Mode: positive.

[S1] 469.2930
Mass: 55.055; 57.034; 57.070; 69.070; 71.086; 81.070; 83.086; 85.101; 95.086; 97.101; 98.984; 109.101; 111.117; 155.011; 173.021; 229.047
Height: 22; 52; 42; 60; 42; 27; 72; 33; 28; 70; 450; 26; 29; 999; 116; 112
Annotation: [M+H]+ of LPG O-16:1, C22H45O8P. Elutes at 6.6 min.
Peak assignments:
229.047 = C6H14O7P+
173.021 = C3H10O6P+
155.011 = C3H8O5P+
98.984 = H4O4P+
97.101 = C7H13+
83.086 = C6H11+
71.086 = C5H11+
69.070 = C5H9+
57.070 = C4H9+
57.034 = C3H5O+

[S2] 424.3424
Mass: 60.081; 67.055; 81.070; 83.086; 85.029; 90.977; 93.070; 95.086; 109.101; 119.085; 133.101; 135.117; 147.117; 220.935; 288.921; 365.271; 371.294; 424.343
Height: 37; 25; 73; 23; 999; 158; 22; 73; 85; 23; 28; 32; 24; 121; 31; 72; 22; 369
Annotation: Level 3: CAR 18:2 | C25H45NO4 | [M+H]+. Double-bond position and branching are not determined. Elutes at 6.7 min.
Peak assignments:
424.343 = C25H46NO4+ precursor
365.271 = C22H37O4+ loss of C3H9N
109.101 = C8H13+
95.086 = C7H11+
85.029 = C4H5O2+
81.070 = C6H9+

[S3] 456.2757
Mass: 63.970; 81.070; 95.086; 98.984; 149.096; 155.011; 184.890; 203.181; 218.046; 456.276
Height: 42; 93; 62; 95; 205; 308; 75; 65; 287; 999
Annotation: Ion C22H43NNaO5S+, likely [M+Na]+ of C22H43NO5S; structure open. Class: Carboxylic acids and derivatives. Another ion of the same compound would help confirm this. Elutes at 6.7 min.
Peak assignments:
456.276 = C22H43NNaO5S+ precursor
203.181 = C15H23+
149.096 = C10H13O+
95.086 = C7H11+
81.070 = C6H9+

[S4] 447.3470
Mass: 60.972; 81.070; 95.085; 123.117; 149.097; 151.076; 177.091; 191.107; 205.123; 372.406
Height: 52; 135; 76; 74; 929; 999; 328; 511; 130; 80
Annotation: Ion formula C28H47O4+; adduct and structure open. Class: Prenol lipids. Elutes at 6.7 min.
Peak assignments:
205.123 = C13H17O2+
191.107 = C12H15O2+
177.091 = C11H13O2+
151.076 = C9H11O2+
149.097 = C10H13O+
123.117 = C9H15+
95.085 = C7H11+
81.070 = C6H9+

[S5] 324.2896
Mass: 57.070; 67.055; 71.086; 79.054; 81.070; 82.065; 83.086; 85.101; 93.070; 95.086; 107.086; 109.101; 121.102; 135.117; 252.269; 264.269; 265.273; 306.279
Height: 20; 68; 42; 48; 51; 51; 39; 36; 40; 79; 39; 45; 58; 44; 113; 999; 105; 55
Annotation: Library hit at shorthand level: Cer 18:1;O2/2:0 | C20H39NO3 | [M+H-H2O]+. Double-bond positions are not determined. Belongs to ceramide. Elutes at 6.8 min.
Peak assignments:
306.279 = C20H36NO+ loss of H2O
264.269 = C18H34N+ loss of C2H4O2
252.269 = C17H34N+ loss of C3H4O2
135.117 = C10H15+
121.102 = C9H13+
109.101 = C8H13+
107.086 = C8H11+
95.086 = C7H11+
93.070 = C7H9+
85.101 = C6H13+
83.086 = C6H11+
81.070 = C6H9+
79.054 = C6H7+
71.086 = C5H11+
67.055 = C5H7+
57.070 = C4H9+

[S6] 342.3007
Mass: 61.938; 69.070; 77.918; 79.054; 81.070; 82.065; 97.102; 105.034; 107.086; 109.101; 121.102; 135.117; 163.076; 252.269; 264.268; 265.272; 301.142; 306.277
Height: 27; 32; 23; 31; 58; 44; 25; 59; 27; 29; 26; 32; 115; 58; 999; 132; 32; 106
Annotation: [M+H]+ of Cer 20:1;O2, C20H39NO3. Elutes at 6.8 min.
Peak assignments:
264.268 = C18H34N+ loss of C2H6O3
252.269 = C17H34N+ loss of C3H6O3
105.034 = C7H5O+
82.065 = C5H8N+
81.070 = C6H9+

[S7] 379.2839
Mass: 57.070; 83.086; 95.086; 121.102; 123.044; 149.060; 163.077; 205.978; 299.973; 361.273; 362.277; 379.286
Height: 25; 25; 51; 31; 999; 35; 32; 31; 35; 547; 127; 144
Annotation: Ion formula C23H39O4+; adduct and structure open. Elutes at 6.8 min.
Peak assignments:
379.286 = C23H39O4+ precursor
361.273 = C23H37O3+ loss of H2O
123.044 = C7H7O2+
95.086 = C7H11+

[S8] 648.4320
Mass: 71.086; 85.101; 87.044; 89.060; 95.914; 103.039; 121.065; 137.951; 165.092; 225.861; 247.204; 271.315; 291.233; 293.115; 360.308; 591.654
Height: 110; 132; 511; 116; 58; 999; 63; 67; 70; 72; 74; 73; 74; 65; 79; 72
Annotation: Ion C33H62NO11+, likely [M+NH4]+ of C33H58O11; structure open. Elutes at 6.9 min.
Peak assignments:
291.233 = C19H31O2+
165.092 = C10H13O2+
121.065 = C8H9O+
103.039 = C4H7O3+
89.060 = C4H9O2+
87.044 = C4H7O2+
85.101 = C6H13+
71.086 = C5H11+
Chance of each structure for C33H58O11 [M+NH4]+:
CCCCCCCCCc1ccc(OCCOCCOCCOCCOCCOCCOCCOCCOCC(=O)O)cc1 (in silico): 0.11
CCC(C)CCC(CC)c1ccc(OCCOCCOCCOCCOCCOCCOCCOCCOCC(=O)O)cc1: 0.05
none of these: 0.84

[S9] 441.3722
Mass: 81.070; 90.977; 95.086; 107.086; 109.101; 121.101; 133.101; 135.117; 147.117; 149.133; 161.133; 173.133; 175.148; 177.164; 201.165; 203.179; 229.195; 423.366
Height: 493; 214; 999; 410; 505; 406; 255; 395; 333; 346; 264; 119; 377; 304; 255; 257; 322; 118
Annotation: Ion C30H49O2+, likely [M+H]+ of C30H48O2; structure open. Class: Prenol lipids. Elutes at 6.9 min.
Peak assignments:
229.195 = C17H25+
203.179 = C15H23+
201.165 = C15H21+
177.164 = C13H21+
175.148 = C13H19+
173.133 = C13H17+
161.133 = C12H17+
149.133 = C11H17+
147.117 = C11H15+
135.117 = C10H15+
133.101 = C10H13+
121.101 = C9H13+
109.101 = C8H13+
107.086 = C8H11+
95.086 = C7H11+
81.070 = C6H9+
Chance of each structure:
Soyaspongenol C, CC1(C)C=CC2(C)CCC3(C)C(=CCC4C5(C)CCC(O)C(C)(CO)C5CCC43C)C2C1 as [M+H]+: 0.21
soyasapogenol B, CC1(C)CC(O)C2(C)CCC3(C)C(=CCC4C5(C)CCC(O)C(C)(CO)C5CCC43C)C2C1 as [M+H-H2O]+: 0.08
CC1C(=O)CCC2C1(C)CCC1C2(C)CCC2(C)C3CC(C)(CO)CCC3(CO)CCC12C as [M+H-H2O]+: 0.03
none of these: 0.68

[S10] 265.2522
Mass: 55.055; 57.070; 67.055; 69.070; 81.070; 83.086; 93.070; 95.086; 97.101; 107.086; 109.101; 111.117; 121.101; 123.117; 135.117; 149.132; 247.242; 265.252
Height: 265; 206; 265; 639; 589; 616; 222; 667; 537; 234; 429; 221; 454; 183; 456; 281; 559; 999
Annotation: Ion formula C18H33O+; adduct and structure open. Class: Fatty Acyls. Elutes at 6.9 min.
Peak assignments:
265.252 = C18H33O+ precursor
247.242 = C18H31+ loss of H2O
149.132 = C11H17+
135.117 = C10H15+
123.117 = C9H15+
121.101 = C9H13+
111.117 = C8H15+
109.101 = C8H13+
107.086 = C8H11+
97.101 = C7H13+
95.086 = C7H11+
93.070 = C7H9+
83.086 = C6H11+
81.070 = C6H9+
69.070 = C5H9+
67.055 = C5H7+
57.070 = C4H9+
55.055 = C4H7+

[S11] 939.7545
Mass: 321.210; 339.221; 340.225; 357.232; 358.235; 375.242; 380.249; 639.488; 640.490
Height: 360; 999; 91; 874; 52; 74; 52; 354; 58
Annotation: No confident match or formula. Elutes at 6.9 min.

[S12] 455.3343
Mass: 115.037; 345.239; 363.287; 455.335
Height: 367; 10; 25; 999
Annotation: Ion C24H48NaO6+, likely [M+Na]+ of C24H48O6; structure open. Class: Fatty Acyls. Elutes at 7.0 min.
Peak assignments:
455.335 = C24H48NaO6+ precursor
363.287 = C21H40NaO3+ loss of C3H8O3
115.037 = C3H8NaO3+

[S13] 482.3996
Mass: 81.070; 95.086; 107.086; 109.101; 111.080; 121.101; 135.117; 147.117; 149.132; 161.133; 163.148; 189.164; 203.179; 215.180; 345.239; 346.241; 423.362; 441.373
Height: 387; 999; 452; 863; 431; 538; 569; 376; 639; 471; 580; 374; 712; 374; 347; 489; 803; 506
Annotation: Ion formula C32H52NO2+; adduct and structure open. Another ion of the same compound would help confirm this. Elutes at 7.0 min.
Peak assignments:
441.373 = C30H49O2+ loss of C2H3N
423.362 = C30H47O+ loss of C2H5NO
215.180 = C16H23+
203.179 = C15H23+
189.164 = C14H21+
163.148 = C12H19+
161.133 = C12H17+
149.132 = C11H17+
147.117 = C11H15+
135.117 = C10H15+
121.101 = C9H13+
111.080 = C7H11O+
109.101 = C8H13+
107.086 = C8H11+
95.086 = C7H11+
81.070 = C6H9+

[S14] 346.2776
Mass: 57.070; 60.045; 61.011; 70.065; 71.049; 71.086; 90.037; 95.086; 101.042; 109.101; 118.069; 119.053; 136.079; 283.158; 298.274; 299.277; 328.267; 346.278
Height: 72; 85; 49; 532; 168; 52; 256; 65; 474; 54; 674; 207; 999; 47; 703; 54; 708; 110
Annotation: Ion C19H40NO2S+, likely [M+H]+ of C19H39NO2S; structure open. Elutes at 7.1 min.
Peak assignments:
346.278 = C19H40NO2S+ precursor
328.267 = C19H38NOS+ loss of H2O
298.274 = C18H36NO2+ loss of CH4S
136.079 = C5H14NOS+
119.053 = C5H11OS+
118.069 = C5H12NS+
109.101 = C8H13+
101.042 = C5H9S+
95.086 = C7H11+
90.037 = C3H8NS+
71.086 = C5H11+
71.049 = C4H7O+
70.065 = C4H8N+
61.011 = C2H5S+
60.045 = C2H6NO+
57.070 = C4H9+

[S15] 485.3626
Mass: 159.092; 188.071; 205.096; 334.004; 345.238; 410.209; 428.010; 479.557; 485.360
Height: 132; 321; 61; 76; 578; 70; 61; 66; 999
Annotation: Not annotated. Elutes at 7.1 min.

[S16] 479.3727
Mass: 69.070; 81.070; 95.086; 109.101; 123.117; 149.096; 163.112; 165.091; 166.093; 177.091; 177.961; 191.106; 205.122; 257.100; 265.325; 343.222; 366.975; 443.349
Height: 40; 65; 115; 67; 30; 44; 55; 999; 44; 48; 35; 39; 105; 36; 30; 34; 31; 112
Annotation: Ion C29H51O5+, likely [M+H]+ of C29H50O5; structure open. Class: Prenol lipids. Elutes at 7.1 min.
Peak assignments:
205.122 = C13H17O2+
177.091 = C11H13O2+
165.091 = C10H13O2+
163.112 = C11H15O+
149.096 = C10H13O+
109.101 = C8H13+
95.086 = C7H11+
81.070 = C6H9+
69.070 = C5H9+
Chance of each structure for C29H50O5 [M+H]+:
Cc1c(C)c2c(c(C)c1O)CCC(C)(CCCC(C)CCCC(C)(O)CCC(O)C(C)(C)O)O2: 0.30
Cc1c(C)c2c(c(C)c1O)CCC(C)(CCCC(CO)CCCC(CO)CCCC(C)CO)O2: 0.12
CCC(O)C(O)CCC(C)(O)CCCC(C)CCCC1(C)CCc2c(C)c(O)c(C)c(C)c2O1: 0.06
none of these: 0.52

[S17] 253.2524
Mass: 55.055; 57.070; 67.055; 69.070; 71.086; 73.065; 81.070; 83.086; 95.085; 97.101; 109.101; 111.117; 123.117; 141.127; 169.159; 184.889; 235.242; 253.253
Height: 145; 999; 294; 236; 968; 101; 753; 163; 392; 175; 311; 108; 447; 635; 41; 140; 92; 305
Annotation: Ion formula C17H33O+; adduct and structure open. Class: Fatty Acyls. Elutes at 7.1 min.
Peak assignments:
253.253 = C17H33O+ precursor
235.242 = C17H31+ loss of H2O
169.159 = C11H21O+ loss of C6H12
141.127 = C9H17O+
123.117 = C9H15+
111.117 = C8H15+
109.101 = C8H13+
97.101 = C7H13+
95.085 = C7H11+
83.086 = C6H11+
81.070 = C6H9+
73.065 = C4H9O+
71.086 = C5H11+
69.070 = C5H9+
67.055 = C5H7+
57.070 = C4H9+
55.055 = C4H7+

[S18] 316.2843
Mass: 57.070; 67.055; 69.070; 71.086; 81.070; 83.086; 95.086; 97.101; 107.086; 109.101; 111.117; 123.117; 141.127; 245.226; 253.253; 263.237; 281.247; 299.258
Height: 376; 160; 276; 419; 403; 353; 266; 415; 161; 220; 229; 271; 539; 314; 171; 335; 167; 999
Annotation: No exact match. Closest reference: Nephromopsic acid, CCCCCCCCCCCCCC1OC(=O)C(C)C1C(=O)O ([M+NH4]+ 344.2795), shifted by -27.9949 (-CO). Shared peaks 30, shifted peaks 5. Likely C18H34O3, observed as [M+NH4]+. The scaffold is a hypothesis. Elutes at 7.1 min.
Peak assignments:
299.258 = C18H35O3+ loss of NH3
281.247 = C18H33O2+ loss of H2O + NH3
263.237 = C18H31O+ loss of 2 H2O + NH3
253.253 = C17H33O+ loss of CH5NO2
245.226 = C18H29+ loss of H9NO3
123.117 = C9H15+
111.117 = C8H15+
109.101 = C8H13+
107.086 = C8H11+
97.101 = C7H13+
95.086 = C7H11+
83.086 = C6H11+
81.070 = C6H9+
71.086 = C5H11+
69.070 = C5H9+
67.055 = C5H7+
57.070 = C4H9+

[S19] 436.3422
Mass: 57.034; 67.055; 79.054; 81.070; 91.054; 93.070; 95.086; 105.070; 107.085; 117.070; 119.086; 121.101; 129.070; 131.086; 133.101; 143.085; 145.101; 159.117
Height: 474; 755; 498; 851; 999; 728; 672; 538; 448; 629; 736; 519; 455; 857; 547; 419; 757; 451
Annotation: Ion formula C26H46NO4+; adduct and structure open. Elutes at 7.3 min.
Peak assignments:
159.117 = C12H15+
145.101 = C11H13+
143.085 = C11H11+
133.101 = C10H13+
131.086 = C10H11+
129.070 = C10H9+
121.101 = C9H13+
119.086 = C9H11+
117.070 = C9H9+
107.085 = C8H11+
105.070 = C8H9+
95.086 = C7H11+
93.070 = C7H9+
91.054 = C7H7+
81.070 = C6H9+
79.054 = C6H7+
67.055 = C5H7+
57.034 = C3H5O+

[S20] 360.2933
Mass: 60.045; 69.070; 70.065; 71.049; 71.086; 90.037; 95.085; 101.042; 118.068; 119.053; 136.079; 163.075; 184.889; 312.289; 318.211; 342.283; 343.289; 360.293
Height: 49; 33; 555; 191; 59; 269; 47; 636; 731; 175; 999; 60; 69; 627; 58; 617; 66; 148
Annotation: Ion C20H42NO2S+, likely [M+H]+ of C20H41NO2S; structure open. Elutes at 7.4 min.
Peak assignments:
360.293 = C20H42NO2S+ precursor
342.283 = C20H40NOS+ loss of H2O
312.289 = C19H38NO2+ loss of CH4S
136.079 = C5H14NOS+
119.053 = C5H11OS+
118.068 = C5H12NS+
101.042 = C5H9S+
95.085 = C7H11+
90.037 = C3H8NS+
71.086 = C5H11+
71.049 = C4H7O+
70.065 = C4H8N+
60.045 = C2H6NO+

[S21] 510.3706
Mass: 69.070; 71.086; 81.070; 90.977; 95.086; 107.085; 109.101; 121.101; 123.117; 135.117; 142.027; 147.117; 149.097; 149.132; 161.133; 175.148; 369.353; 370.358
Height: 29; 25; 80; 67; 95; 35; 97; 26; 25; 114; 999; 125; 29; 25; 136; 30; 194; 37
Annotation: Level 3: C29H52NO4P | [M+H]+ | CC(C)CCCC(C)C1CCC2C3CC=C4CC(OP(=O)(O)OCCN)CCC4(C)C3CCC12C or isomer. Elutes at 7.5 min.
Peak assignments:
369.353 = C27H45+
175.148 = C13H19+
161.133 = C12H17+
149.132 = C11H17+
147.117 = C11H15+
142.027 = C2H9NO4P+
135.117 = C10H15+
123.117 = C9H15+
121.101 = C9H13+
109.101 = C8H13+
107.085 = C8H11+
95.086 = C7H11+
81.070 = C6H9+
71.086 = C5H11+
69.070 = C5H9+

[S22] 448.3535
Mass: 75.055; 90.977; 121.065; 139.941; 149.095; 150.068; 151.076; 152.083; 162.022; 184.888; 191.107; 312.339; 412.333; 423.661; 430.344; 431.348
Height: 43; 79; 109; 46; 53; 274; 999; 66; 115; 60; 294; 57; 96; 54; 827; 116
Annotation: Ion C26H46N3O3+; neutral C26H45N3O3, RDBE 6; structure open. Elutes at 7.5 min.
Peak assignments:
430.344 = C26H44N3O2+ loss of H2O
412.333 = C26H42N3O+ loss of 2 H2O
191.107 = C12H15O2+
152.083 = C7H10N3O+
151.076 = C9H11O2+
150.068 = C9H10O2+•
121.065 = C8H9O+
75.055 = C2H7N2O+

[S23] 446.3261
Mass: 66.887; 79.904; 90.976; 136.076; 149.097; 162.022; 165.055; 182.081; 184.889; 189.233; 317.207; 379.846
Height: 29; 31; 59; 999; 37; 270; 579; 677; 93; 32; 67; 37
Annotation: Ion formula C27H44NO4+; adduct and structure open. Class: Carboxylic acids and derivatives. Elutes at 7.6 min.
Peak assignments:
182.081 = C9H12NO3+
165.055 = C9H9O3+
136.076 = C8H10NO+

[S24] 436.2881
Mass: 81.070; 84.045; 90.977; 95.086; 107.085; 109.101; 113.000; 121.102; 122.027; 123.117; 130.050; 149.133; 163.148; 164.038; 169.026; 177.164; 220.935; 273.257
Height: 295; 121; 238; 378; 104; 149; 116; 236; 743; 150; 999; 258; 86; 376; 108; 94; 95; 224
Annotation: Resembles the [M+H]+ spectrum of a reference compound (CC(=O)NC(CSCC=C(C)CCC=C(C)CCC=C(C)C)C(=O)O, m/z 368.2254); the precursor differs by +C5H8. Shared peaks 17, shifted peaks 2. Ion C25H42NO3S+, neutral C25H41NO3S. The formula is firmer than the structure. Elutes at 7.6 min.
Peak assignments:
273.257 = C20H33+
177.164 = C13H21+
164.038 = C5H10NO3S+
163.148 = C12H19+
149.133 = C11H17+
130.050 = C5H8NO3+
123.117 = C9H15+
122.027 = C3H8NO2S+
121.102 = C9H13+
109.101 = C8H13+
107.085 = C8H11+
95.086 = C7H11+
84.045 = C4H6NO+
81.070 = C6H9+

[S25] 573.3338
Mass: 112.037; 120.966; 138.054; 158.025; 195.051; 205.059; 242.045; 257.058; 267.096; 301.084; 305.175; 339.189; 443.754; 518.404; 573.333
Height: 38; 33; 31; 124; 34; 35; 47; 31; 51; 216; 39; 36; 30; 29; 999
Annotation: Unassigned. Elutes at 7.7 min.

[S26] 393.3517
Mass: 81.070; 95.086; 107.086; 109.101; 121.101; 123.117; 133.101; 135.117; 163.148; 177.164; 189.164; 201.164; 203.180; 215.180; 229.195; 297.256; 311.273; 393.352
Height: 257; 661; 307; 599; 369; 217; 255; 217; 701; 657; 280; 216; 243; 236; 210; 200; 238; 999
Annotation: Ion formula C29H45+; adduct and structure open. Elutes at 7.9 min.
Peak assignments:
393.352 = C29H45+ precursor
311.273 = C23H35+ loss of C6H10
297.256 = C22H33+ loss of C7H12
229.195 = C17H25+
215.180 = C16H23+
203.180 = C15H23+
201.164 = C15H21+
189.164 = C14H21+
177.164 = C13H21+
163.148 = C12H19+
135.117 = C10H15+
133.101 = C10H13+
123.117 = C9H15+
121.101 = C9H13+
109.101 = C8H13+
107.086 = C8H11+
95.086 = C7H11+
81.070 = C6H9+

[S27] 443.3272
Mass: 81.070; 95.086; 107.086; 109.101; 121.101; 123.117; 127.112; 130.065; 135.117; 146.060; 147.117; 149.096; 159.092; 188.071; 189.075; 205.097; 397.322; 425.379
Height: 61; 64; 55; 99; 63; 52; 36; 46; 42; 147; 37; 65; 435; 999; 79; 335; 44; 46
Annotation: Level 3: C27H42N2O3 | [M+H]+ | C16:0 N-Acyl Tryptophan or isomer | CCCCCCCCCCCCCCCC(=O)NC(Cc1c[nH]c2ccccc12)C(=O)O Branching and double-bond position are not determined by this spectrum. Belongs to Carboxylic acids and derivatives. Elutes at 7.9 min.
Peak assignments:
397.322 = C26H41N2O+ loss of CH2O2
205.097 = C11H13N2O2+
188.071 = C11H10NO2+
159.092 = C10H11N2+
146.060 = C9H8NO+
130.065 = C9H8N+
109.101 = C8H13+
95.086 = C7H11+
81.070 = C6H9+

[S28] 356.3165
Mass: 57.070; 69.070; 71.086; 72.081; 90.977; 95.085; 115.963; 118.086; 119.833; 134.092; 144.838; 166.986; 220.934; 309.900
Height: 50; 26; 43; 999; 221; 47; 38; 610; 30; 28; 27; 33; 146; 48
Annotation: Ion C21H42NO3+, likely [M+H]+ of C21H41NO3; structure open. Class: Carboxylic acids and derivatives. Elutes at 7.9 min.
Peak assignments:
118.086 = C5H12NO2+
95.085 = C7H11+
72.081 = C4H10N+
71.086 = C5H11+
57.070 = C4H9+
Chance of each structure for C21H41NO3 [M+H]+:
N-Palmitoyl valine, CCCCCCCCCCCCCCCC(=O)NC(C(=O)O)C(C)C: 0.30
2-(hexadecanoylamino)pentanoic acid, CCCCCCCCCCCCCCCC(=O)NC(CCC)C(=O)O: 0.04
none of these: 0.66

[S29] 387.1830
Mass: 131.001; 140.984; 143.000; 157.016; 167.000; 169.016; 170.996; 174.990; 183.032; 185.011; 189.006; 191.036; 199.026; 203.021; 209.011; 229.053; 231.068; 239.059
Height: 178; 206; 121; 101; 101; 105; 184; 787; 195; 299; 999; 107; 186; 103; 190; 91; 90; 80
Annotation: No confident match or formula. Elutes at 7.9 min.
